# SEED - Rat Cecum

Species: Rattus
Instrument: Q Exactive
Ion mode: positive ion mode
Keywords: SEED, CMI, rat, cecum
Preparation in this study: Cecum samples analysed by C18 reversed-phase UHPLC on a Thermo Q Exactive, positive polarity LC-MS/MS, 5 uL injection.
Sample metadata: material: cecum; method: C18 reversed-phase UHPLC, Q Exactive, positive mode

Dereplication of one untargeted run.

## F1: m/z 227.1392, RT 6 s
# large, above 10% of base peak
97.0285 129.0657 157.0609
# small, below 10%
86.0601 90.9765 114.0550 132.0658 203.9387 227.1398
Ion C11H19N2O3+, likely [M+H]+ of C11H18N2O3; structure open. Estimated probability 1.00.
Possible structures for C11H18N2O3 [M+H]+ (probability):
  pentobarbital, CCCC(C)C1(CC)C(=O)NC(=O)NC1=O: 0.30
  5-ethyl-5-pentan-3-yl-1,3-diazinane-2,4,6-trione, CCC(CC)C1(CC)C(=O)NC(=O)NC1=O: 0.07
  Amobarbital, CCC1(CCC(C)C)C(=O)N=C(O)NC1=O: 0.04
  5-ethyl-5-(2-methylbutan-2-yl)-1,3-diazinane-2,4,6-trione, CCC(C)(C)C1(CC)C(=O)NC(=O)NC1=O: 0.03
  none of these: 0.56
Assigned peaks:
  86.0601 C4H8NO+ (loss of C7H11NO2)
  97.0285 C5H5O2+ (loss of C6H14N2O)
  114.0550 C5H8NO2+ (loss of C6H11NO)
  129.0657 C5H9N2O2+ (loss of C6H10O)
  157.0609 C6H9N2O3+ (loss of C5H10)
  227.1398 C11H19N2O3+ precursor

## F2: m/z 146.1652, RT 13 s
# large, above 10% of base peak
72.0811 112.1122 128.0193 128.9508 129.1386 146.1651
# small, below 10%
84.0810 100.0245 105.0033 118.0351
C7H19N3, seen as [M+H]+; assigned to spermidine, NCCCCNCCCN. Estimated probability 0.93.
Possible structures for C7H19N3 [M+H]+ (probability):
  spermidine, NCCCCNCCCN: 0.93
  none of these: 0.07
Assigned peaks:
  72.0811 C4H10N+ (piece *CCCCN)
  129.1386 C7H17N2+ (loss of NH3)
  146.1651 C7H20N3+ precursor

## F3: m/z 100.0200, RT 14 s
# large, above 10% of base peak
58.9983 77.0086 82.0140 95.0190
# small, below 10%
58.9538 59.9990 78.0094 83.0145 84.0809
Unassigned.

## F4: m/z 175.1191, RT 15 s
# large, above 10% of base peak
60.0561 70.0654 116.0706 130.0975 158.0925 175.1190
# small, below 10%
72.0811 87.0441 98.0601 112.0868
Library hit: Arginine; C6H14N4O2; [M+H]+; N=C(N)NCCCC(N)C(=O)O. Isomers are not excluded.
Assigned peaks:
  70.0654 C4H8N+ (loss of C2H7N3O2)
  72.0811 C4H10N+ (loss of C2H5N3O2)
  98.0601 C5H8NO+ (loss of CH7N3O)
  112.0868 C5H10N3+ (loss of CH5NO2)
  116.0706 C5H10NO2+ (piece *CCCC(N)C(=O)O)
  130.0975 C5H12N3O+ (loss of CH3NO)
  158.0925 C6H12N3O2+ (loss of NH3)
  175.1190 C6H15N4O2+ precursor

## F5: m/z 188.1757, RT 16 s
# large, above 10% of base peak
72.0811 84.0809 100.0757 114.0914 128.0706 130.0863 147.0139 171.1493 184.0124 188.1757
Neutral formula C9H21N3O ([M+H]+); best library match N1-Acetylspermidine, SMILES CC(=O)NCCCNCCCCN.
Assigned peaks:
  72.0811 C4H10N+ (piece *CCCCN)
  84.0809 C5H10N+ (loss of C4H12N2O)
  100.0757 C5H10NO+ (piece *CCCNC(C)=O)
  114.0914 C6H12NO+ (loss of C3H10N2)
  171.1493 C9H19N2O+ (loss of NH3)
  188.1757 C9H22N3O+ precursor

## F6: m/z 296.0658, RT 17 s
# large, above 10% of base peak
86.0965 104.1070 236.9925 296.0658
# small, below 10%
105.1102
C8H20NO6P, seen as [M+K]+; assigned to Glycero-3-phosphocholine, C[N+](C)(C)CCOP(=O)([O-])OCC(O)CO. Estimated probability 0.95.
Possible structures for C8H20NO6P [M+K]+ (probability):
  Glycero-3-phosphocholine, C[N+](C)(C)CCOP(=O)([O-])OCC(O)CO: 0.95
  none of these: 0.05
Assigned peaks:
  86.0965 C5H12N+
  104.1070 C5H14NO+ choline
  236.9925 C5H11KO6P+ (piece *CCOP(=O)([O-])OCC(O)CO)
  296.0658 C8H20KNO6P+ precursor

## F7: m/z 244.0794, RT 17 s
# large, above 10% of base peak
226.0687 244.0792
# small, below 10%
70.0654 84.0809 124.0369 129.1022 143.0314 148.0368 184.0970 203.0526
Ion C8H15NNaO6+, likely [M+Na]+ of C8H15NO6; structure open. Estimated probability 0.98.
Possible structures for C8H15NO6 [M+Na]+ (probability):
  N-acetylglucosamine, CC(=O)NC1C(O)OC(CO)C(O)C1O: 0.30
  N-Acetyl-D-Mannosamine, CC(=O)NC(C=O)C(O)C(O)C(O)CO: 0.12
  none of these: 0.58
Assigned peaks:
  70.0654 C4H8N+ (loss of C4H7NaO6)
  84.0809 C5H10N+ (loss of C3H5NaO6)
  124.0369 C4H7NNaO2+ (loss of C4H8O4)
  143.0314 C4H8NaO4+ (loss of C4H7NO2)
  203.0526 C6H12NaO6+ (loss of C2H3N)
  226.0687 C8H13NNaO5+ (loss of H2O)
  244.0792 C8H15NNaO6+ precursor

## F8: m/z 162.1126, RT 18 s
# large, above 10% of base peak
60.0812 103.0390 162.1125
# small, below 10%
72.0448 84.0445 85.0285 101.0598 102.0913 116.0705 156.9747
Ion formula C7H16NO3+; adduct and structure open. Estimated probability 1.00.
Assigned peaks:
  60.0812 C3H10N+ (loss of C4H6O3)
  72.0448 C3H6NO+ (loss of C4H10O2)
  84.0445 C4H6NO+ (loss of C3H10O2)
  85.0285 C4H5O2+ (loss of C3H11NO)
  101.0598 C5H9O2+ (loss of C2H7NO)
  102.0913 C5H12NO+ (loss of C2H4O2)
  103.0390 C4H7O3+ (loss of C3H9N)
  116.0705 C5H10NO2+ (loss of C2H6O)
  162.1125 C7H16NO3+ precursor

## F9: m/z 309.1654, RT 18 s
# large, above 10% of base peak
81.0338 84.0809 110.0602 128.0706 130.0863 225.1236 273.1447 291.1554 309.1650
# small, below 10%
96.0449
C12H24N2O7, seen as [M+H]+. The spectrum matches fructosyl-lysine, NC(CCCCNCC(=O)C(O)C(O)C(O)CO)C(=O)O (MSI level 2).
Assigned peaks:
  81.0338 C5H5O+
  84.0809 C5H10N+
  96.0449 C5H6NO+
  110.0602 C6H8NO+ (loss of C6H17NO6)
  128.0706 C6H10NO2+ (loss of C6H15NO5)
  130.0863 C6H12NO2+ (piece *CCCCC(N)C(=O)O)
  225.1236 C11H17N2O3+ (loss of CH8O4)
  273.1447 C12H21N2O5+ (loss of 2 H2O)
  291.1554 C12H23N2O6+ (loss of H2O)
  309.1650 C12H25N2O7+ precursor

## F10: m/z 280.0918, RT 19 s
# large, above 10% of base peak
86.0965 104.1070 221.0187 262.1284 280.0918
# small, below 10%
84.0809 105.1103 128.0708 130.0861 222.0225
C8H20NO6P, seen as [M+Na]+; assigned to Glycero-3-phosphocholine, C[N+](C)(C)CCOP(=O)([O-])OCC(O)CO. Class: Glycerophospholipids. Estimated probability 0.96.
Possible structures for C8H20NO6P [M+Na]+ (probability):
  Glycero-3-phosphocholine, C[N+](C)(C)CCOP(=O)([O-])OCC(O)CO: 0.96
  none of these: 0.04
Assigned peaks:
  84.0809 C5H10N+ (loss of C3H10NaO6P)
  86.0965 C5H12N+ (loss of C3H8NaO6P)
  104.1070 C5H14NO+ choline
  128.0708 C6H10NO2+ (loss of C2H10NaO4P)
  130.0861 C6H12NO2+ (loss of C2H8NaO4P)
  221.0187 C5H11NaO6P+ (piece *CCOP(=O)([O-])OCC(O)CO)
  280.0918 C8H20NNaO6P+ precursor

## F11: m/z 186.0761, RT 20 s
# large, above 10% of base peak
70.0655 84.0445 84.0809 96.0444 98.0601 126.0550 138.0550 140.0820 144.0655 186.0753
Ion formula C8H12NO4+; adduct and structure open. Estimated probability 1.00.
Possible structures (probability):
  N-acetylglucosamine, CC(=O)NC1C(O)OC(CO)C(O)C1O as [M+H-2H2O]+: 0.28
  CC(=O)NC1=CC(O)C(CO)OC1O as [M+H-H2O]+: 0.07
  CC(=O)NC1C2OCC(O2)C(O)C1O as [M+H-H2O]+: 0.06
  N-Acetyl-D-Mannosamine, CC(=O)NC(C=O)C(O)C(O)C(O)CO as [M+H-2H2O]+: 0.05
  CC(=O)NC1C(O)OC2COC1C2O as [M+H-H2O]+: 0.03
  none of these: 0.51
Assigned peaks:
  70.0655 C4H8N+ (loss of C4H4O4)
  84.0445 C4H6NO+ (loss of C4H6O3)
  84.0809 C5H10N+ (loss of C3H2O4)
  96.0444 C5H6NO+ (loss of C3H6O3)
  98.0601 C5H8NO+ (loss of C3H4O3)
  126.0550 C6H8NO2+ (loss of C2H4O2)
  138.0550 C7H8NO2+ (loss of CH4O2)
  144.0655 C6H10NO3+ (loss of C2H2O)
  186.0753 C8H12NO4+ precursor

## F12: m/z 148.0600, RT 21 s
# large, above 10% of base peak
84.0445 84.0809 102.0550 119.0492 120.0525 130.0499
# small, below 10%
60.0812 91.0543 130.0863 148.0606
C5H9NO4, seen as [M+H]+; assigned to glutamic acid, NC(CCC(=O)O)C(=O)O. Class: Carboxylic acids and derivatives. Estimated probability 0.93.
Possible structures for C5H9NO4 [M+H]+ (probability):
  glutamic acid, NC(CCC(=O)O)C(=O)O: 0.93
  none of these: 0.07
Assigned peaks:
  60.0812 C3H10N+ (loss of C2O4)
  84.0445 C4H6NO+ (loss of CH2O2 + H2O)
  102.0550 C4H8NO2+ (loss of CH2O2)
  130.0499 C5H8NO3+ (loss of H2O)
  148.0606 C5H10NO4+ precursor

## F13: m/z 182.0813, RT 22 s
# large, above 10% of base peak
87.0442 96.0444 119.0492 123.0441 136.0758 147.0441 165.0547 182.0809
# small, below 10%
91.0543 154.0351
Level 3: C9H11NO3 | [M+H]+ | Tyrosine or isomer | NC(Cc1ccc(O)cc1)C(=O)O.
Assigned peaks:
  91.0543 C7H7+ (loss of C2H5NO3)
  119.0492 C8H7O+ (loss of CH5NO2)
  123.0441 C7H7O2+ (loss of C2H5NO)
  136.0758 C8H10NO+ (loss of CH2O2)
  147.0441 C9H7O2+ (loss of H2O + NH3)
  165.0547 C9H9O3+ (loss of NH3)
  182.0809 C9H12NO3+ precursor

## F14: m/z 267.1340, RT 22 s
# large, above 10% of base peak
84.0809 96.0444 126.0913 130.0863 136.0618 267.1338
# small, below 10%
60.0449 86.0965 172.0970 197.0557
Ion formula C13H19N2O4+; adduct and structure open. Estimated probability 0.96.
Possible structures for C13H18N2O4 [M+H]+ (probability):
  CC(=O)NC(CCCCn1ccc(=O)cc1)C(=O)O (in silico): 0.12
  CC(=O)NC(CCCC[n+]1cccc(O)c1)C(=O)[O-] (in silico): 0.03
  none of these: 0.85
Assigned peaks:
  60.0449 C2H6NO+
  84.0809 C5H10N+ (loss of C8H9NO4)
  86.0965 C5H12N+ (loss of C8H7NO4)
  96.0444 C5H6NO+ (loss of C8H13NO3)
  126.0913 C7H12NO+ (loss of C6H7NO3)
  130.0863 C6H12NO2+ (loss of C7H7NO2)
  172.0970 C8H14NO3+ (loss of C5H5NO)
  197.0557 C8H9N2O4+ (loss of C5H10)
  267.1338 C13H19N2O4+ precursor

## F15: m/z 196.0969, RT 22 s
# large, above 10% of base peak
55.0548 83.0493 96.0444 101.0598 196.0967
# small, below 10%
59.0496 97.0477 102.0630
Ion formula C10H14NO3+; adduct and structure open. Estimated probability 0.99.
Assigned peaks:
  55.0548 C4H7+ (loss of C6H7NO3)
  59.0496 C3H7O+ (loss of C7H7NO2)
  83.0493 C5H7O+ (loss of C5H7NO2)
  96.0444 C5H6NO+ (loss of C5H8O2)
  101.0598 C5H9O2+ (loss of C5H5NO)
  196.0967 C10H14NO3+ precursor

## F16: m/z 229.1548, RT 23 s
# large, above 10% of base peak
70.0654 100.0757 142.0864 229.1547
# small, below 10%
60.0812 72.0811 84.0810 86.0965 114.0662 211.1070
Ion formula C11H21N2O3+; adduct and structure open. Estimated probability 0.92.
Assigned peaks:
  60.0812 C3H10N+ (loss of C8H11NO3)
  70.0654 C4H8N+ (loss of C7H13NO3)
  72.0811 C4H10N+ (loss of C7H11NO3)
  84.0810 C5H10N+ (loss of C6H11NO3)
  86.0965 C5H12N+ (loss of C6H9NO3)
  100.0757 C5H10NO+ (loss of C6H11NO2)
  142.0864 C7H12NO2+ (loss of C4H9NO)
  229.1547 C11H21N2O3+ precursor

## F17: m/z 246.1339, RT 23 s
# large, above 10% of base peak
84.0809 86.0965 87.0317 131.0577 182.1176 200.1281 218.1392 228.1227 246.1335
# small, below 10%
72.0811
Ion formula C11H20NO5+; adduct and structure open. Class: Carboxylic acids and derivatives. Estimated probability 1.00.
Assigned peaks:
  72.0811 C4H10N+ (loss of C7H10O5)
  84.0809 C5H10N+ (loss of C6H10O5)
  86.0965 C5H12N+ (loss of C6H8O5)
  182.1176 C10H16NO2+ (loss of CH2O2 + H2O)
  200.1281 C10H18NO3+ (loss of CH2O2)
  218.1392 C10H20NO4+ (loss of CO)
  228.1227 C11H18NO4+ (loss of H2O)
  246.1335 C11H20NO5+ precursor

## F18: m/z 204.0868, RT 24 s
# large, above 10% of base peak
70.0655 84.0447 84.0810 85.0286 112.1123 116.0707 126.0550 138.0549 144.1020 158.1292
Ion formula C8H14NO5+; adduct and structure open. Estimated probability 0.99.
Assigned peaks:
  70.0655 C4H8N+ (loss of C4H6O5)
  84.0447 C4H6NO+ (loss of C4H8O4)
  84.0810 C5H10N+ (loss of C3H4O5)
  85.0286 C4H5O2+ (loss of C4H9NO3)
  116.0707 C5H10NO2+ (loss of C3H4O3)
  126.0550 C6H8NO2+ (loss of C2H6O3)
  138.0549 C7H8NO2+ (loss of CH6O3)

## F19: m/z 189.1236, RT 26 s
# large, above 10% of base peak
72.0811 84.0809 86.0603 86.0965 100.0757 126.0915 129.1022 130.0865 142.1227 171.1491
Ion C8H17N2O3+, likely [M+H]+ of C8H16N2O3; structure open. Estimated probability 0.82.
Possible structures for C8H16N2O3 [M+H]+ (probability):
  N-alpha-acetyllysine, CC(=O)NC(CCCCN)C(=O)O: 0.06
  2-(5-aminopentanoylamino)propanoic acid, CC(NC(=O)CCCCN)C(=O)O: 0.06
  Ala-Val, CC(N)C(=O)NC(C(=O)O)C(C)C: 0.05
  2-(3-aminopropanoylamino)-3-methylbutanoic acid, CC(C)C(NC(=O)CCN)C(=O)O: 0.03
  none of these: 0.80
Assigned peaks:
  72.0811 C4H10N+ (loss of C4H7NO3)
  84.0809 C5H10N+ (loss of C3H7NO3)
  86.0603 C4H8NO+ (loss of C4H9NO2)
  86.0965 C5H12N+ (loss of C3H5NO3)
  100.0757 C5H10NO+ (loss of C3H7NO2)
  126.0915 C7H12NO+ (loss of CH5NO2)
  129.1022 C6H13N2O+ (loss of C2H4O2)
  130.0865 C6H12NO2+ (loss of C2H5NO)

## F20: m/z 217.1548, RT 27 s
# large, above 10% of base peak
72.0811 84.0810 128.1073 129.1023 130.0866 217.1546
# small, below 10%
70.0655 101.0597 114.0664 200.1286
Ion C10H21N2O3+, likely [M+H]+ of C10H20N2O3; structure open. Estimated probability 0.97.
Assigned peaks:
  70.0655 C4H8N+ (loss of C6H13NO3)
  72.0811 C4H10N+ (loss of C6H11NO3)
  84.0810 C5H10N+ (loss of C5H11NO3)
  101.0597 C5H9O2+ (loss of C5H12N2O)
  128.1073 C7H14NO+ (loss of C3H7NO2)
  129.1023 C6H13N2O+ (loss of C4H8O2)
  130.0866 C6H12NO2+ (loss of C4H9NO)
  200.1286 C10H18NO3+ (loss of NH3)
  217.1546 C10H21N2O3+ precursor

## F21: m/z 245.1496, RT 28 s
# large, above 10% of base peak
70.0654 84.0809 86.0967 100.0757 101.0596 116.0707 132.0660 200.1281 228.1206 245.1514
No annotation.

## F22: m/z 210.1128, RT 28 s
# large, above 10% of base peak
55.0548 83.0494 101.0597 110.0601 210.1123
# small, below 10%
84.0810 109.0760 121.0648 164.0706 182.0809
Ion formula C11H16NO3+; adduct and structure open. Estimated probability 0.99.
Assigned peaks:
  55.0548 C4H7+ (loss of C7H9NO3)
  83.0494 C5H7O+ (loss of C6H9NO2)
  84.0810 C5H10N+ (loss of C6H6O3)
  101.0597 C5H9O2+ (loss of C6H7NO)
  110.0601 C6H8NO+ (loss of C5H8O2)
  121.0648 C8H9O+ (loss of C3H7NO2)
  164.0706 C9H10NO2+ (loss of C2H6O)
  182.0809 C9H12NO3+ (loss of C2H4)
  210.1123 C11H16NO3+ precursor

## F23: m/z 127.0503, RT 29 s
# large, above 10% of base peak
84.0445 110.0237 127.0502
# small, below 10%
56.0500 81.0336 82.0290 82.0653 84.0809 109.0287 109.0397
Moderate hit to Thymine, c1(C)cnc(O)nc1O; C5H6N2O2 as [M+H]+. The formula is firmer than the structure.
Assigned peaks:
  56.0500 C3H6N+ (loss of C2HNO2)
  82.0290 C4H4NO+ (loss of CH3NO)
  84.0445 C4H6NO+ (loss of HNCO)
  109.0397 C5H5N2O+ (loss of H2O)
  110.0237 C5H4NO2+ (loss of NH3)
  127.0502 C5H7N2O2+ precursor

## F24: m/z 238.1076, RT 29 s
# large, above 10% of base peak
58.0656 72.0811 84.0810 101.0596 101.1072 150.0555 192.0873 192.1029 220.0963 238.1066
Ion C12H16NO4+, likely [M+H]+ of C12H15NO4; structure open. Estimated probability 0.89.
Possible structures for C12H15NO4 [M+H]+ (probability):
  4-(4-carboxybutylamino)benzoic acid, O=C(O)CCCCNc1ccc(C(=O)O)cc1: 0.15
  none of these: 0.85
Assigned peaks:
  58.0656 C3H8N+ (loss of C9H8O4)
  72.0811 C4H10N+ (loss of C8H6O4)
  84.0810 C5H10N+ (loss of C7H6O4)
  101.0596 C5H9O2+ (loss of C7H7NO2)
  150.0555 C8H8NO2+ (loss of C4H8O2)
  192.1029 C11H14NO2+ (loss of CH2O2)
  220.0963 C12H14NO3+ (loss of H2O)
  238.1066 C12H16NO4+ precursor

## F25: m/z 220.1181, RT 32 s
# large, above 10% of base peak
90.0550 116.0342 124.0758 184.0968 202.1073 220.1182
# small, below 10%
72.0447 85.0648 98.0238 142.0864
Putatively pantothenic acid (C9H17NO5, [M+H]+): CC(C)(CO)C(O)C(=O)NCCC(=O)O.
Assigned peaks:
  72.0447 C3H6NO+ (loss of C6H12O4)
  85.0648 C5H9O+ (loss of C4H9NO4)
  90.0550 C3H8NO2+ (loss of C6H10O3)
  98.0238 C4H4NO2+ (loss of C5H14O3)
  116.0342 C4H6NO3+ (piece *C(=O)NCCC(=O)O)
  124.0758 C7H10NO+ (loss of C2H8O4)
  142.0864 C7H12NO2+ (loss of C2H6O3)
  184.0968 C9H14NO3+ (loss of 2 H2O)
  202.1073 C9H16NO4+ (loss of H2O)
  220.1182 C9H18NO5+ precursor

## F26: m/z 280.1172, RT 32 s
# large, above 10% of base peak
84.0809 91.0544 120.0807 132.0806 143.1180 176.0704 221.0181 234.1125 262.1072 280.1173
Ion formula C14H18NO5+; adduct and structure open. Estimated probability 0.93.
Assigned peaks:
  84.0809 C5H10N+ (loss of C9H8O5)
  91.0544 C7H7+ (loss of C7H11NO5)
  120.0807 C8H10N+ (loss of C6H8O5)
  132.0806 C9H10N+ (loss of C5H8O5)
  176.0704 C10H10NO2+ (loss of C4H8O3)
  234.1125 C13H16NO3+ (loss of CH2O2)
  262.1072 C14H16NO4+ (loss of H2O)
  280.1173 C14H18NO5+ precursor

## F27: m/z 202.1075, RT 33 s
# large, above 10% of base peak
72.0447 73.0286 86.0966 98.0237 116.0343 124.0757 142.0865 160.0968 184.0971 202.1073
Ion formula C9H16NO4+; adduct and structure open. Estimated probability 1.00.
Assigned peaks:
  72.0447 C3H6NO+ (loss of C6H10O3)
  73.0286 C3H5O2+ (loss of C6H11NO2)
  86.0966 C5H12N+ (loss of C4H4O4)
  98.0237 C4H4NO2+ (loss of C5H12O2)
  116.0343 C4H6NO3+ (loss of C5H10O)
  124.0757 C7H10NO+ (loss of C2H6O3)
  142.0865 C7H12NO2+ (loss of C2H4O2)
  160.0968 C7H14NO3+ (loss of C2H2O)
  184.0971 C9H14NO3+ (loss of H2O)
  202.1073 C9H16NO4+ precursor

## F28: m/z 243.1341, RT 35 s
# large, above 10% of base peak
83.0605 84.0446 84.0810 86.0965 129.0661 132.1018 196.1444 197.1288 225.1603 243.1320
Ion formula C11H19N2O4+; adduct and structure open. Estimated probability 1.00.
Assigned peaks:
  83.0605 C4H7N2+ (loss of C7H12O4)
  84.0446 C4H6NO+ (loss of C7H13NO3)
  84.0810 C5H10N+ (loss of C6H9NO4)
  86.0965 C5H12N+ (loss of C6H7NO4)
  129.0661 C5H9N2O2+ (loss of C6H10O2)
  132.1018 C6H14NO2+ (loss of C5H5NO2)
  197.1288 C10H17N2O2+ (loss of CH2O2)
  243.1320 C11H19N2O4+ precursor

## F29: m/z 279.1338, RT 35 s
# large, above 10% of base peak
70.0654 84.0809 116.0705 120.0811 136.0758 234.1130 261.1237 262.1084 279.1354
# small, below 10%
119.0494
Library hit: tyrosyl-proline; C14H18N2O4; [M+H]+; c1cc(CC(N)C(=O)N2CCCC2C(=O)O)ccc1O.
Assigned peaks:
  70.0654 C4H8N+ pyrrolinium (proline/pyrrolidine immonium)
  84.0809 C5H10N+ (loss of C9H9NO4)
  116.0705 C5H10NO2+ (piece *N1CCCC1C(=O)O)
  119.0494 C8H7O+ (loss of C6H12N2O3)
  120.0811 C8H10N+ phenylalanine immonium
  136.0758 C8H10NO+ tyrosine immonium
  234.1130 C13H16NO3+ (loss of CH3NO)
  262.1084 C14H16NO4+ (loss of NH3)
  279.1354 C14H19N2O4+ precursor

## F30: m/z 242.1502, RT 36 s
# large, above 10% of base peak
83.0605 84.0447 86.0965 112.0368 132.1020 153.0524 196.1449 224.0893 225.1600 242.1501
Ion formula C11H20N3O3+; adduct and structure open. Estimated probability 0.99.
Possible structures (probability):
  Gln-Leu, CC(C)CC(NC(=O)C(N)CCC(N)=O)C(=O)O as [M+H-H2O]+: 0.08
  CC(C)CC1NC(=O)C(CCC(N)=O)NC1=O as [M+H]+: 0.06
  Gln-Ile, CCC(C)C(NC(=O)C(N)CCC(N)=O)C(=O)O as [M+H-H2O]+: 0.03
  none of these: 0.83
Assigned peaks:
  83.0605 C4H7N2+ (loss of C7H13NO3)
  84.0447 C4H6NO+ (loss of C7H14N2O2)
  86.0965 C5H12N+ (loss of C6H8N2O3)
  132.1020 C6H14NO2+ (loss of C5H6N2O)
  153.0524 C6H7N3O2+•
  196.1449 C10H18N3O+ (loss of CH2O2)
  242.1501 C11H20N3O3+ precursor

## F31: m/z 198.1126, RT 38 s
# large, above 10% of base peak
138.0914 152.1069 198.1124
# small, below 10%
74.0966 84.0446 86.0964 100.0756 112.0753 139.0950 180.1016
Ion formula C10H16NO3+; adduct and structure open. Estimated probability 1.00.
Assigned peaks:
  74.0966 C4H12N+ (loss of C6H4O3)
  84.0446 C4H6NO+ (loss of C6H10O2)
  86.0964 C5H12N+ (loss of C5H4O3)
  100.0756 C5H10NO+ (loss of C5H6O2)
  112.0753 C6H10NO+ (loss of C4H6O2)
  138.0914 C8H12NO+ (loss of C2H4O2)
  152.1069 C9H14NO+ (loss of CH2O2)
  180.1016 C10H14NO2+ (loss of H2O)
  198.1124 C10H16NO3+ precursor

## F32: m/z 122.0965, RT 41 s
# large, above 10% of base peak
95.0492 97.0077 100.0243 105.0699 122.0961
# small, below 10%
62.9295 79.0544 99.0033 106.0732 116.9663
Ion formula C8H12N+; adduct and structure open. Estimated probability 1.00.
Assigned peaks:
  105.0699 C8H9+ (loss of NH3)
  122.0961 C8H12N+ precursor

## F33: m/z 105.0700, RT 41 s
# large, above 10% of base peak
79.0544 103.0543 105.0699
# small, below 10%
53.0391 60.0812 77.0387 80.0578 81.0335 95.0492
Ion formula C8H9+; adduct and structure open. Estimated probability 1.00.
Assigned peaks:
  53.0391 C4H5+ (loss of C4H4)
  79.0544 C6H7+ (loss of C2H2)
  105.0699 C8H9+ precursor

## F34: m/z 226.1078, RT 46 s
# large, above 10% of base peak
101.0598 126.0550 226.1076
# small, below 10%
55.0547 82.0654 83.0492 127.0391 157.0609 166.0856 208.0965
Ion formula probably C11H16NO4+. Estimated probability 0.63.
Possible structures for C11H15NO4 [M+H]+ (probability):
  5-(3-hydroxy-2-methyl-4-oxo-1-pyridinyl)pentanoic acid, Cc1c(O)c(=O)ccn1CCCCC(=O)O: 0.35
  none of these: 0.65
Assigned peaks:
  55.0547 C4H7+ (loss of C7H9NO4)
  82.0654 C5H8N+ (loss of C6H8O4)
  83.0492 C5H7O+ (loss of C6H9NO3)
  101.0598 C5H9O2+ (loss of C6H7NO2)
  126.0550 C6H8NO2+ (loss of C5H8O2)
  127.0391 C6H7O3+ (loss of C5H9NO)
  166.0856 C9H12NO2+ (loss of C2H4O2)
  208.0965 C11H14NO3+ (loss of H2O)
  226.1076 C11H16NO4+ precursor

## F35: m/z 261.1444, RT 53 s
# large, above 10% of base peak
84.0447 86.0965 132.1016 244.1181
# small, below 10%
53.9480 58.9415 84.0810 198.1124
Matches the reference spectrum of gamma-Glutamylleucine. Formula C11H20N2O5, ion [M+H]+, structure C(O)(CCC(N)C(=O)O)=NC(CC(C)C)C(=O)O. Isomers are not excluded.
Assigned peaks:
  84.0447 C4H6NO+ (loss of C7H15NO4)
  86.0965 C5H12N+ (loss of C6H9NO5)
  132.1016 C6H14NO2+ (loss of C5H7NO3)
  198.1124 C10H16NO3+ (loss of CH5NO2)
  244.1181 C11H18NO5+ (loss of NH3)

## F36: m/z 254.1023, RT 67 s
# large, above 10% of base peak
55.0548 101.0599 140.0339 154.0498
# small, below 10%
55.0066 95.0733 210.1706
Ion formula C12H16NO5+; adduct and structure open. Estimated probability 0.99.
Assigned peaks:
  55.0548 C4H7+ (loss of C8H9NO5)
  101.0599 C5H9O2+ (loss of C7H7NO3)
  140.0339 C6H6NO3+ (loss of C6H10O2)
  154.0498 C7H8NO3+ (loss of C5H8O2)

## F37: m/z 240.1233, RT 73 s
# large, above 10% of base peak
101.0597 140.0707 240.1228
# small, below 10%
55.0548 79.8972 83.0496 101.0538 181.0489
Ion formula C12H18NO4+; adduct and structure open. Estimated probability 0.99.
Possible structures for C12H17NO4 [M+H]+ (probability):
  CCc1c(O)c(=O)ccn1CCCCC(=O)O (in silico): 0.17
  none of these: 0.83
Assigned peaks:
  55.0548 C4H7+ (loss of C8H11NO4)
  83.0496 C5H7O+ (loss of C7H11NO3)
  101.0597 C5H9O2+ (loss of C7H9NO2)
  140.0707 C7H10NO2+ (loss of C5H8O2)
  181.0489 C9H9O4+ (loss of C3H9N)
  240.1228 C12H18NO4+ precursor

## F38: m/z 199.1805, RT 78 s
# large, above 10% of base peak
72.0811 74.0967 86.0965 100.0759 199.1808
Ion C11H23N2O+, likely [M+H]+ of C11H22N2O; structure open. Estimated probability 0.91.
Possible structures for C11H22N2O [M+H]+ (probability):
  3-cyclohexyl-1,1-diethylurea, CCN(CC)C(=O)NC1CCCCC1: 0.07
  N,N-diethyl-2-(3-methylbut-3-enylamino)acetamide, C=C(C)CCNCC(=O)N(CC)CC: 0.05
  none of these: 0.88
Assigned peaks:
  72.0811 C4H10N+ (loss of C7H13NO)
  74.0967 C4H12N+ (loss of C7H11NO)
  86.0965 C5H12N+ (loss of C6H11NO)
  100.0759 C5H10NO+ (loss of C6H13N)
  199.1808 C11H23N2O+ precursor
